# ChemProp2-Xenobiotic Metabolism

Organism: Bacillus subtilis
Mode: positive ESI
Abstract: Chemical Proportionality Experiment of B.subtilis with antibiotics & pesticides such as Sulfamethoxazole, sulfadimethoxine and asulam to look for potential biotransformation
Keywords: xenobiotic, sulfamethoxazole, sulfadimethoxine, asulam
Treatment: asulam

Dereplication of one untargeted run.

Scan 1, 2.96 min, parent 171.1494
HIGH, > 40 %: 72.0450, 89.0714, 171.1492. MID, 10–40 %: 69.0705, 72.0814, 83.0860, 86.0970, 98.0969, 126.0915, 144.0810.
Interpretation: Ion C9H19N2O+, likely [M+H]+ of C9H18N2O; structure open. Confidence 0.92.
Possible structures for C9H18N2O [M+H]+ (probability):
- 23% 3-Cyclohexyl-1,1-dimethylurea, CN(C)C(=O)NC1CCCCC1
- 77% other
Assigned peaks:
- 171.1492 C9H19N2O+ precursor
- 126.0915 C7H12NO+
- 98.0969 C6H12N+
- 89.0714 C3H9N2O+
- 86.0970 C5H12N+
- 83.0860 C6H11+
- 72.0814 C4H10N+
- 72.0450 C3H6NO+
- 69.0705 C5H9+

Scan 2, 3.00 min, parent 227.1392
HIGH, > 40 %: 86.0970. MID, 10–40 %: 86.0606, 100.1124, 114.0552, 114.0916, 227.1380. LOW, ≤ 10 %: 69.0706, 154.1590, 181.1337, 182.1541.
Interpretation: Ion C11H19N2O3+, likely [M+H]+ of C11H18N2O3; structure open. Likely class: Carboxylic acids and derivatives. Confidence 0.84.
Possible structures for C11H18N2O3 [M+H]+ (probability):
- 15% cyclo(L-Leu-L-4-Hyp), CC(C)CC1NC(=O)C2CC(O)CN2C1=O
- 11% CC(C)CC1NC(=O)C2C(O)CCN2C1=O
- 6% CCC(C)C1NC(=O)C2CC(O)CN2C1=O
- 4% CCC(C)C1NC(=O)C2C(O)CCN2C1=O
- 3% CC(C)CC1N=C(O)C2CCC(O)N2C1=O
- 61% other
Assigned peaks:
- 227.1380 C11H19N2O3+ precursor
- 181.1337 C10H17N2O+
- 114.0916 C6H12NO+
- 114.0552 C5H8NO2+
- 100.1124 C6H14N+
- 86.0970 C5H12N+
- 86.0606 C4H8NO+
- 69.0706 C5H9+

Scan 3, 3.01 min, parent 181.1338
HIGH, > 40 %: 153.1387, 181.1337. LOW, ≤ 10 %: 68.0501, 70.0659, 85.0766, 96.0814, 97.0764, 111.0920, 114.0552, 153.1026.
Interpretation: The ion is C10H17N2O+. Likely class: Carboxylic acids and derivatives. Confidence 1.00.
Assigned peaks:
- 181.1337 C10H17N2O+ precursor
- 153.1387 C9H17N2+
- 153.1026 C8H13N2O+
- 111.0920 C6H11N2+
- 97.0764 C5H9N2+
- 96.0814 C6H10N+
- 85.0766 C4H9N2+
- 70.0659 C4H8N+
- 68.0501 C4H6N+

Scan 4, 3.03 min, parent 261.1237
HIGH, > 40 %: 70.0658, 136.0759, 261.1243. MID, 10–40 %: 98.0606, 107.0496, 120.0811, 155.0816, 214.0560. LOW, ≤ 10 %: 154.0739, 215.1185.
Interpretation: cyclo(tyrosyl-prolyl), C14H16N2O3, [M+H]+, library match (level 2). SMILES C1(=O)C(Cc2ccc(O)cc2)N=C(O)C2CCCN12. Belongs to Carboxylic acids and derivatives.
Assigned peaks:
- 261.1243 C14H17N2O3+ precursor
- 155.0816 C7H11N2O2+ (*C1N=C(O)C2CCCN2C1=O)
- 136.0759 C8H10NO+ tyrosine immonium
- 107.0496 C7H7O+ hydroxybenzyl
- 98.0606 C5H8NO+
- 70.0658 C4H8N+ pyrrolinium (proline/pyrrolidine immonium)

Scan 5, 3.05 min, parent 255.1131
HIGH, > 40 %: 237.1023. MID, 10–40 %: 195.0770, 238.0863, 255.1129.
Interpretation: The ion is C15H15N2O2+. Confidence 1.00.
Possible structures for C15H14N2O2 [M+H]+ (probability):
- 7% 2-(3-aminopropyl)benzo[de]isoquinoline-1,3-dione, NCCCN1C(=O)c2cccc3cccc(c23)C1=O
- 6% 3-[2-(1H-indol-3-yl)-2-oxoethylidene]piperidin-2-one, O=C1NCCCC1=CC(=O)c1c[nH]c2ccccc12
- 87% other
Assigned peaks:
- 255.1129 C15H15N2O2+ precursor
- 238.0863 C15H12NO2+
- 237.1023 C15H13N2O+

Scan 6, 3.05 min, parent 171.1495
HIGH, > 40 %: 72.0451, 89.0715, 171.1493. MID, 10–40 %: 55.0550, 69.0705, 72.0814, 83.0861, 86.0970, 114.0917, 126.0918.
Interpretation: Ion C9H19N2O+, likely [M+H]+ of C9H18N2O; structure open. Confidence 0.93.
Possible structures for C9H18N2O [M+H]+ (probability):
- 23% 3-Cyclohexyl-1,1-dimethylurea, CN(C)C(=O)NC1CCCCC1
- 77% other
Assigned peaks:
- 171.1493 C9H19N2O+ precursor
- 126.0918 C7H12NO+
- 114.0917 C6H12NO+
- 89.0715 C3H9N2O+
- 86.0970 C5H12N+
- 83.0861 C6H11+
- 72.0814 C4H10N+
- 72.0451 C3H6NO+
- 69.0705 C5H9+
- 55.0550 C4H7+

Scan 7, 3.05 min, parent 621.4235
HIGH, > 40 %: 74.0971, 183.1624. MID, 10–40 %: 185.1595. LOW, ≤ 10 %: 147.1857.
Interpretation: Not annotated.

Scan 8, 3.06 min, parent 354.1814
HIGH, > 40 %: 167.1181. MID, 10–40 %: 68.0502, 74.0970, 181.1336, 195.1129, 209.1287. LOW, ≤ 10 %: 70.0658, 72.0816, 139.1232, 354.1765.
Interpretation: Tentative composition C20H24N3O3+. Confidence 0.69.
Assigned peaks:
- 209.1287 C11H17N2O2+
- 195.1129 C10H15N2O2+
- 181.1336 C10H17N2O+
- 167.1181 C9H15N2O+
- 139.1232 C8H15N2+
- 74.0970 C4H12N+
- 72.0816 C4H10N+
- 70.0658 C4H8N+
- 68.0502 C4H6N+

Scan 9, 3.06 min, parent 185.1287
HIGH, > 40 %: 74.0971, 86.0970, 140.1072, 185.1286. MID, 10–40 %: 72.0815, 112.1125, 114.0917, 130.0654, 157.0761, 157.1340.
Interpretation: The ion is C9H17N2O2+. Likely class: Carboxylic acids and derivatives. Confidence 1.00.
Possible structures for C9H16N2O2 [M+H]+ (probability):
- 16% 3-methyl-6-(2-methylpropyl)piperazine-2,5-dione, CC(C)CC1NC(=O)C(C)NC1=O
- 8% 3-[(2S)-Butan-2-yl]-6-methylpiperazine-2,5-dione, CCC(C)C1NC(=O)C(C)NC1=O
- 76% other
Assigned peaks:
- 185.1286 C9H17N2O2+ precursor
- 157.1340 C8H17N2O+
- 140.1072 C8H14NO+
- 114.0917 C6H12NO+
- 112.1125 C7H14N+
- 86.0970 C5H12N+
- 74.0971 C4H12N+
- 72.0815 C4H10N+

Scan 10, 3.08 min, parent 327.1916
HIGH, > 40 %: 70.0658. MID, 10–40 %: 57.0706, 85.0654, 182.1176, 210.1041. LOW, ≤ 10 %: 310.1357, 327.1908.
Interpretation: Ion C16H27N2O5+, likely [M+H]+ of C16H26N2O5; structure open. Likely class: Carboxylic acids and derivatives. Confidence 0.98.
Assigned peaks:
- 327.1908 C16H27N2O5+ precursor
- 210.1041 C15H14O+•
- 182.1176 C10H16NO2+
- 85.0654 C5H9O+
- 70.0658 C4H8N+
- 57.0706 C4H9+

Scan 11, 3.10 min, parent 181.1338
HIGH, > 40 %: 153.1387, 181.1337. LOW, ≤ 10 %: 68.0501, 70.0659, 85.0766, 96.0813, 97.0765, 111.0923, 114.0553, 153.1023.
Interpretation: The ion is C10H17N2O+. Likely class: Carboxylic acids and derivatives. Confidence 1.00.
Assigned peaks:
- 181.1337 C10H17N2O+ precursor
- 153.1387 C9H17N2+
- 153.1023 C8H13N2O+
- 111.0923 C6H11N2+
- 97.0765 C5H9N2+
- 96.0813 C6H10N+
- 85.0766 C4H9N2+
- 70.0659 C4H8N+
- 68.0501 C4H6N+

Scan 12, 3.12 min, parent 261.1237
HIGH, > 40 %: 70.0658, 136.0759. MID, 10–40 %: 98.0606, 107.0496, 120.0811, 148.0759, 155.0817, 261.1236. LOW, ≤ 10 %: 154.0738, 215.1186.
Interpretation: C14H16N2O3, seen as [M+H]+. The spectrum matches cyclo(tyrosyl-prolyl), c1cc(O)ccc1CC1N=C(O)C2CCCN2C1=O (MSI level 2). (Organic acids and derivatives / Carboxylic acids and derivatives).
Assigned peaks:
- 261.1236 C14H17N2O3+ precursor
- 155.0817 C7H11N2O2+ (*C1N=C(O)C2CCCN2C1=O)
- 136.0759 C8H10NO+ tyrosine immonium
- 107.0496 C7H7O+ hydroxybenzyl
- 98.0606 C5H8NO+
- 70.0658 C4H8N+ pyrrolinium (proline/pyrrolidine immonium)

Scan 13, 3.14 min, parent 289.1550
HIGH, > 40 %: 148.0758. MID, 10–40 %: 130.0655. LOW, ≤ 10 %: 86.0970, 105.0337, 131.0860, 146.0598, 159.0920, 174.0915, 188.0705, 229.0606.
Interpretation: Ion C16H21N2O3+, likely [M+H]+ of C16H20N2O3; structure open. Confidence 0.95.
Possible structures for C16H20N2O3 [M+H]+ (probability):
- 6% Indole-3-acetyl-L-leucine, CC(C)CC(NC(=O)Cc1c[nH]c2ccccc12)C(=O)O
- 5% Indole-3-acetyl-L-isoleucine, CCC(C)C(NC(=O)Cc1c[nH]c2ccccc12)C(=O)O
- 89% other
Assigned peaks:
- 188.0705 C11H10NO2+
- 174.0915 C11H12NO+
- 159.0920 C10H11N2+
- 148.0758 C9H10NO+
- 131.0860 C10H11+
- 130.0655 C9H8N+
- 105.0337 C7H5O+
- 86.0970 C5H12N+

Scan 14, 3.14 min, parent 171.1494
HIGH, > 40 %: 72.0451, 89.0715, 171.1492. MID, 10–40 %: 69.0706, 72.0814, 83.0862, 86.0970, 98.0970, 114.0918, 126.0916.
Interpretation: Ion C9H19N2O+, likely [M+H]+ of C9H18N2O; structure open. Confidence 0.93.
Possible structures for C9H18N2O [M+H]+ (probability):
- 23% 3-Cyclohexyl-1,1-dimethylurea, CN(C)C(=O)NC1CCCCC1
- 77% other
Assigned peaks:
- 171.1492 C9H19N2O+ precursor
- 126.0916 C7H12NO+
- 114.0918 C6H12NO+
- 98.0970 C6H12N+
- 89.0715 C3H9N2O+
- 86.0970 C5H12N+
- 83.0862 C6H11+
- 72.0814 C4H10N+
- 72.0451 C3H6NO+
- 69.0706 C5H9+

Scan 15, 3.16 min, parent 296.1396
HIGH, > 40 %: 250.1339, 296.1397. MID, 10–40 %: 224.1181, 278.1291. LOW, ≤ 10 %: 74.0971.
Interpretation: Ion C17H18N3O2+, likely [M+H]+ of C17H17N3O2; structure open. Confidence 0.74.
Assigned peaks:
- 296.1397 C17H18N3O2+ precursor
- 278.1291 C17H16N3O+
- 250.1339 C16H16N3+
- 224.1181 C14H14N3+

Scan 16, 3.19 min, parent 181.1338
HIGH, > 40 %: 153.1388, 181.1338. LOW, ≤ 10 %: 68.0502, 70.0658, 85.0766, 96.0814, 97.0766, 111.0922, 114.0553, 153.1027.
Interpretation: The ion is C10H17N2O+. Likely class: Carboxylic acids and derivatives. Confidence 1.00.
Assigned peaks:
- 181.1338 C10H17N2O+ precursor
- 153.1388 C9H17N2+
- 153.1027 C8H13N2O+
- 111.0922 C6H11N2+
- 97.0766 C5H9N2+
- 96.0814 C6H10N+
- 85.0766 C4H9N2+
- 70.0658 C4H8N+
- 68.0502 C4H6N+

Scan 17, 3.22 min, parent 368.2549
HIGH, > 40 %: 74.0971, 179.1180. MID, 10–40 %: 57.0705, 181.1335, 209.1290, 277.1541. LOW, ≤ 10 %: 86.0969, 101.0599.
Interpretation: No confident match or formula.

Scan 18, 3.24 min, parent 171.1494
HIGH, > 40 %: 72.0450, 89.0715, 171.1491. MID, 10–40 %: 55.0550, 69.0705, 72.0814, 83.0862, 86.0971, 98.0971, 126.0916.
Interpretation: Ion C9H19N2O+, likely [M+H]+ of C9H18N2O; structure open. Confidence 0.93.
Possible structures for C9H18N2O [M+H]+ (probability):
- 23% 3-Cyclohexyl-1,1-dimethylurea, CN(C)C(=O)NC1CCCCC1
- 77% other
Assigned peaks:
- 171.1491 C9H19N2O+ precursor
- 126.0916 C7H12NO+
- 98.0971 C6H12N+
- 89.0715 C3H9N2O+
- 86.0971 C5H12N+
- 83.0862 C6H11+
- 72.0814 C4H10N+
- 72.0450 C3H6NO+
- 69.0705 C5H9+
- 55.0550 C4H7+

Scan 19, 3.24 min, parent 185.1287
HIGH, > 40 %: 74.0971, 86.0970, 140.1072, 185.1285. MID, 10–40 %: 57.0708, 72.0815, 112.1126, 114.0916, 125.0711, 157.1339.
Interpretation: The ion is C9H17N2O2+. Likely class: Carboxylic acids and derivatives. Confidence 1.00.
Possible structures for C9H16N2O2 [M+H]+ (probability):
- 16% 3-methyl-6-(2-methylpropyl)piperazine-2,5-dione, CC(C)CC1NC(=O)C(C)NC1=O
- 8% 3-[(2S)-Butan-2-yl]-6-methylpiperazine-2,5-dione, CCC(C)C1NC(=O)C(C)NC1=O
- 76% other
Assigned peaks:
- 185.1285 C9H17N2O2+ precursor
- 157.1339 C8H17N2O+
- 140.1072 C8H14NO+
- 125.0711 C6H9N2O+
- 114.0916 C6H12NO+
- 112.1126 C7H14N+
- 86.0970 C5H12N+
- 74.0971 C4H12N+
- 72.0815 C4H10N+
- 57.0708 C4H9+

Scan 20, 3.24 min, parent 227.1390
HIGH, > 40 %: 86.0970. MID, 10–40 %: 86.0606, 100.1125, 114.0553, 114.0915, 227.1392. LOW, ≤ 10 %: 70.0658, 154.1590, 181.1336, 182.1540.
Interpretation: Ion C11H19N2O3+, likely [M+H]+ of C11H18N2O3; structure open. Likely class: Carboxylic acids and derivatives. Confidence 0.83.
Possible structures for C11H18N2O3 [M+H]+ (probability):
- 15% cyclo(L-Leu-L-4-Hyp), CC(C)CC1NC(=O)C2CC(O)CN2C1=O
- 11% CC(C)CC1NC(=O)C2C(O)CCN2C1=O
- 6% CCC(C)C1NC(=O)C2CC(O)CN2C1=O
- 4% CCC(C)C1NC(=O)C2C(O)CCN2C1=O
- 3% CC(C)CC1N=C(O)C2CCC(O)N2C1=O
- 61% other
Assigned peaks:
- 227.1392 C11H19N2O3+ precursor
- 181.1336 C10H17N2O+
- 114.0915 C6H12NO+
- 114.0553 C5H8NO2+
- 100.1125 C6H14N+
- 86.0970 C5H12N+
- 86.0606 C4H8NO+
- 70.0658 C4H8N+

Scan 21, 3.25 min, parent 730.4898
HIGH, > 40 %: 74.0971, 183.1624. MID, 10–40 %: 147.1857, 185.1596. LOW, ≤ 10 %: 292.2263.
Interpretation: Unassigned.

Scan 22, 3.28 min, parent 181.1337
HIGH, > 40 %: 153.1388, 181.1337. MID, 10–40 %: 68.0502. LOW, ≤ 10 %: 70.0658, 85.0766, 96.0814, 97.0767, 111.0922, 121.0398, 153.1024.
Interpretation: The ion is C10H17N2O+. Likely class: Carboxylic acids and derivatives. Confidence 1.00.
Assigned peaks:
- 181.1337 C10H17N2O+ precursor
- 153.1388 C9H17N2+
- 153.1024 C8H13N2O+
- 111.0922 C6H11N2+
- 97.0767 C5H9N2+
- 96.0814 C6H10N+
- 85.0766 C4H9N2+
- 70.0658 C4H8N+
- 68.0502 C4H6N+

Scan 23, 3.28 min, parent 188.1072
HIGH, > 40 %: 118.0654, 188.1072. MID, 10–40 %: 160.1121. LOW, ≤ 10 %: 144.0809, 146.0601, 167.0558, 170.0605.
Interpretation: The ion is C12H14NO+. May be an in-source fragment. Confidence 1.00.
Assigned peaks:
- 188.1072 C12H14NO+ precursor
- 160.1121 C11H14N+
- 144.0809 C10H10N+
- 118.0654 C8H8N+

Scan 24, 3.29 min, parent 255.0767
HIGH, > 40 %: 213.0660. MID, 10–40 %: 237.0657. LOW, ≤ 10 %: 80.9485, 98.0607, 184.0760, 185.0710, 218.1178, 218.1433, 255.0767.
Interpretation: Ion C14H11N2O3+, likely [M+H]+ of C14H10N2O3; structure open. Confidence 0.85.
Possible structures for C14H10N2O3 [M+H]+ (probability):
- 20% N-Acetylquestiomycin A, CC(=O)Nc1cc2nc3ccccc3oc-2cc1=O
- 3% 3-acetyl-4-(1H-indol-3-yl)pyrrole-2,5-dione, CC(=O)C1=C(c2c[nH]c3ccccc23)C(=O)NC1=O
- 3% Sphecoline F, COc1ccc2c(c1)C1=CC(=O)N=C(C(C)=O)C1=N2
- 74% other
Assigned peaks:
- 255.0767 C14H11N2O3+ precursor
- 237.0657 C14H9N2O2+
- 213.0660 C12H9N2O2+
- 184.0760 C12H10NO+

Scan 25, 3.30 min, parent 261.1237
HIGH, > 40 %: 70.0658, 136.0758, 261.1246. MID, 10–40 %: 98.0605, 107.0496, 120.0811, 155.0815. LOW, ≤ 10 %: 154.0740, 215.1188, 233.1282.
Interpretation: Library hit: cyclo(tyrosyl-prolyl); C14H16N2O3; [M+H]+; O=C1C(Cc2ccc(O)cc2)N=C(O)C2CCCN12. Class: Organic acids and derivatives > Carboxylic acids and derivatives.
Assigned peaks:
- 261.1246 C14H17N2O3+ precursor
- 233.1282 C13H17N2O2+
- 155.0815 C7H11N2O2+ (*C1N=C(O)C2CCCN2C1=O)
- 136.0758 C8H10NO+ tyrosine immonium
- 107.0496 C7H7O+ hydroxybenzyl
- 98.0605 C5H8NO+
- 70.0658 C4H8N+ pyrrolinium (proline/pyrrolidine immonium)

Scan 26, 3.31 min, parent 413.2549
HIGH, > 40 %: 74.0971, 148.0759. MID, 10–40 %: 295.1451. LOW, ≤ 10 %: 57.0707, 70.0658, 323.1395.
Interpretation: No confident match or formula.

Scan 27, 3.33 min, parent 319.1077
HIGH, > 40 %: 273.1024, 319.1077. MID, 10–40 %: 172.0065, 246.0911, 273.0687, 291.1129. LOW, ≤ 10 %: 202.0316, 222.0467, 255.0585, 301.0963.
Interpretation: Ion C19H15N2O3+, likely [M+H]+ of C19H14N2O3; structure open. Confidence 0.98.
Possible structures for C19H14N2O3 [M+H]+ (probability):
- 30% COc1ccccc1-c1nc(C(=O)O)cc2c1[nH]c1ccccc12
- 70% other
Assigned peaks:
- 319.1077 C19H15N2O3+ precursor
- 291.1129 C18H15N2O2+
- 273.1024 C18H13N2O+
- 246.0911 C17H12NO+

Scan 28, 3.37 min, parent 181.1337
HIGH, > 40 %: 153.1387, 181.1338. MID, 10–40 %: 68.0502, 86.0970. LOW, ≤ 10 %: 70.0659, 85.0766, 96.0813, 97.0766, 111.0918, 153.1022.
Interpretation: The ion is C10H17N2O+. Likely class: Carboxylic acids and derivatives. Confidence 1.00.
Assigned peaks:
- 181.1338 C10H17N2O+ precursor
- 153.1387 C9H17N2+
- 153.1022 C8H13N2O+
- 111.0918 C6H11N2+
- 97.0766 C5H9N2+
- 96.0813 C6H10N+
- 86.0970 C5H12N+
- 85.0766 C4H9N2+
- 70.0659 C4H8N+
- 68.0502 C4H6N+

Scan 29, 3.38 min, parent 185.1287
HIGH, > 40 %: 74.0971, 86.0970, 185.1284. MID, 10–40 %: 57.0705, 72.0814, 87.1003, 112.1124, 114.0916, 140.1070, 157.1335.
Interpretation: The ion is C9H17N2O2+. Likely class: Carboxylic acids and derivatives. Confidence 1.00.
Assigned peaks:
- 185.1284 C9H17N2O2+ precursor
- 157.1335 C8H17N2O+
- 140.1070 C8H14NO+
- 114.0916 C6H12NO+
- 112.1124 C7H14N+
- 86.0970 C5H12N+
- 74.0971 C4H12N+
- 72.0814 C4H10N+
- 57.0705 C4H9+

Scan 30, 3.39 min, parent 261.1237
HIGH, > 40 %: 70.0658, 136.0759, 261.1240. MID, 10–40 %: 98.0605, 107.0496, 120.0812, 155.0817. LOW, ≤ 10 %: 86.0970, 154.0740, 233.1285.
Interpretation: [M+H]+, C14H16N2O3, O=C1C(Cc2ccc(O)cc2)N=C(O)C2CCCN12, cyclo(tyrosyl-prolyl) [level 2]. (Carboxylic acids and derivatives).
Assigned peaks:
- 261.1240 C14H17N2O3+ precursor
- 233.1285 C13H17N2O2+
- 155.0817 C7H11N2O2+ (*C1N=C(O)C2CCCN2C1=O)
- 136.0759 C8H10NO+ tyrosine immonium
- 107.0496 C7H7O+ hydroxybenzyl
- 98.0605 C5H8NO+
- 70.0658 C4H8N+ pyrrolinium (proline/pyrrolidine immonium)

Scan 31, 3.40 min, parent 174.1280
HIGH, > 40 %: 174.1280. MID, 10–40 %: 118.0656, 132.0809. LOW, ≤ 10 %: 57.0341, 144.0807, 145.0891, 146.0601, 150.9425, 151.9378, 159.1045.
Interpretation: Ion C12H16N+, likely [M+H]+ of C12H15N; structure open. Confidence 0.91.
Possible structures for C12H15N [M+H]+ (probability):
- 39% 2,2,4-Trimethyl-1,2-dihydroquinoline, CC1=CC(C)(C)Nc2ccccc21
- 4% 2,3-dimethyl-2,3-dihydro-1H-1-benzazepine, CC1C=Cc2ccccc2NC1C
- 57% other
Assigned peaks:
- 174.1280 C12H16N+ precursor
- 159.1045 C11H13N+•
- 145.0891 C10H11N+•
- 144.0807 C10H10N+
- 132.0809 C9H10N+
- 118.0656 C8H8N+

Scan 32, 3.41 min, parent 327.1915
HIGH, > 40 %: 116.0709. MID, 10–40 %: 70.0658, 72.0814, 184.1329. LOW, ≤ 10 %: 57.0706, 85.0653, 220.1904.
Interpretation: Ion C16H27N2O5+, likely [M+H]+ of C16H26N2O5; structure open. Likely class: Carboxylic acids and derivatives. Confidence 0.99.
Possible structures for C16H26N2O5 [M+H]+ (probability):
- 7% CC(C)CC(=O)C(=O)NC(C(=O)N1CCCC1C(=O)O)C(C)C (in silico)
- 5% CCC(C)C(=O)C(=O)NC(C(=O)N1CCCC1C(=O)O)C(C)C (in silico)
- 88% other
Assigned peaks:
- 184.1329 C10H18NO2+
- 116.0709 C5H10NO2+
- 85.0653 C5H9O+
- 72.0814 C4H10N+
- 70.0658 C4H8N+
- 57.0706 C4H9+

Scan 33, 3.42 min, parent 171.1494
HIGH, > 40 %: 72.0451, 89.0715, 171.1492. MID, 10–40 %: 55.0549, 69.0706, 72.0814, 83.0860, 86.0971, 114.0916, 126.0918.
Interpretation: Ion C9H19N2O+, likely [M+H]+ of C9H18N2O; structure open. Confidence 0.93.
Possible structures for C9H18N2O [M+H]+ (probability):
- 23% 3-Cyclohexyl-1,1-dimethylurea, CN(C)C(=O)NC1CCCCC1
- 77% other
Assigned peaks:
- 171.1492 C9H19N2O+ precursor
- 126.0918 C7H12NO+
- 114.0916 C6H12NO+
- 89.0715 C3H9N2O+
- 86.0971 C5H12N+
- 83.0860 C6H11+
- 72.0814 C4H10N+
- 72.0451 C3H6NO+
- 69.0706 C5H9+
- 55.0549 C4H7+

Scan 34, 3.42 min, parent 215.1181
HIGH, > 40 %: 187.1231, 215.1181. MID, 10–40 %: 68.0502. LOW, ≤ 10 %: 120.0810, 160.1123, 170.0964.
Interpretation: The ion is C13H15N2O+. Confidence 0.99.
Assigned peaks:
- 215.1181 C13H15N2O+ precursor
- 187.1231 C12H15N2+
- 170.0964 C12H12N+
- 160.1123 C11H14N+
- 120.0810 C8H10N+
- 68.0502 C4H6N+

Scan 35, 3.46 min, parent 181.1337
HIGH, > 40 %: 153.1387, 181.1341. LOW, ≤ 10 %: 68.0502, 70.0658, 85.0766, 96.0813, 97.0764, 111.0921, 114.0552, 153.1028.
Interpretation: The ion is C10H17N2O+. Likely class: Carboxylic acids and derivatives. Confidence 1.00.
Assigned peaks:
- 181.1341 C10H17N2O+ precursor
- 153.1387 C9H17N2+
- 153.1028 C8H13N2O+
- 111.0921 C6H11N2+
- 97.0764 C5H9N2+
- 96.0813 C6H10N+
- 85.0766 C4H9N2+
- 70.0658 C4H8N+
- 68.0502 C4H6N+

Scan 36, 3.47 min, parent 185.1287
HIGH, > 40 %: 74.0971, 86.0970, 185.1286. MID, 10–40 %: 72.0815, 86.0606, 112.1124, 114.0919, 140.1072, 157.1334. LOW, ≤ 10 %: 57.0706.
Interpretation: The ion is C9H17N2O2+. Likely class: Carboxylic acids and derivatives. Confidence 1.00.
Possible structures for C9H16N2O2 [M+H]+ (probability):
- 16% 3-methyl-6-(2-methylpropyl)piperazine-2,5-dione, CC(C)CC1NC(=O)C(C)NC1=O
- 8% 3-[(2S)-Butan-2-yl]-6-methylpiperazine-2,5-dione, CCC(C)C1NC(=O)C(C)NC1=O
- 76% other
Assigned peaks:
- 185.1286 C9H17N2O2+ precursor
- 157.1334 C8H17N2O+
- 140.1072 C8H14NO+
- 114.0919 C6H12NO+
- 112.1124 C7H14N+
- 86.0970 C5H12N+
- 86.0606 C4H8NO+
- 74.0971 C4H12N+
- 72.0815 C4H10N+
- 57.0706 C4H9+

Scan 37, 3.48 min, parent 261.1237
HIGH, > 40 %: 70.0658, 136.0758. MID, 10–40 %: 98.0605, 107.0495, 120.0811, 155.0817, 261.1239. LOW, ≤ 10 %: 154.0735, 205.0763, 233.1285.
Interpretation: C14H16N2O3, seen as [M+H]+. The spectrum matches cyclo(tyrosyl-prolyl), N12CCCC1C(O)=NC(Cc1ccc(O)cc1)C2=O (MSI level 2). Compound class: Organic acids and derivatives / Carboxylic acids and derivatives.
Assigned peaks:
- 261.1239 C14H17N2O3+ precursor
- 233.1285 C13H17N2O2+
- 155.0817 C7H11N2O2+ (*C1N=C(O)C2CCCN2C1=O)
- 136.0758 C8H10NO+ tyrosine immonium
- 107.0495 C7H7O+ hydroxybenzyl
- 98.0605 C5H8NO+
- 70.0658 C4H8N+ pyrrolinium (proline/pyrrolidine immonium)

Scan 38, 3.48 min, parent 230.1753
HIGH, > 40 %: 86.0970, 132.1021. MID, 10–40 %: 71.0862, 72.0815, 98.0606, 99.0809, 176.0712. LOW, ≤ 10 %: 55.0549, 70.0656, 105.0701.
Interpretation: Ion C12H24NO3+, likely [M+H]+ of C12H23NO3; structure open. Likely class: Carboxylic acids and derivatives. Confidence 0.99.
Assigned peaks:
- 132.1021 C6H14NO2+
- 105.0701 C8H9+
- 99.0809 C6H11O+
- 98.0606 C5H8NO+
- 86.0970 C5H12N+
- 72.0815 C4H10N+
- 71.0862 C5H11+
- 70.0656 C4H8N+
- 55.0549 C4H7+
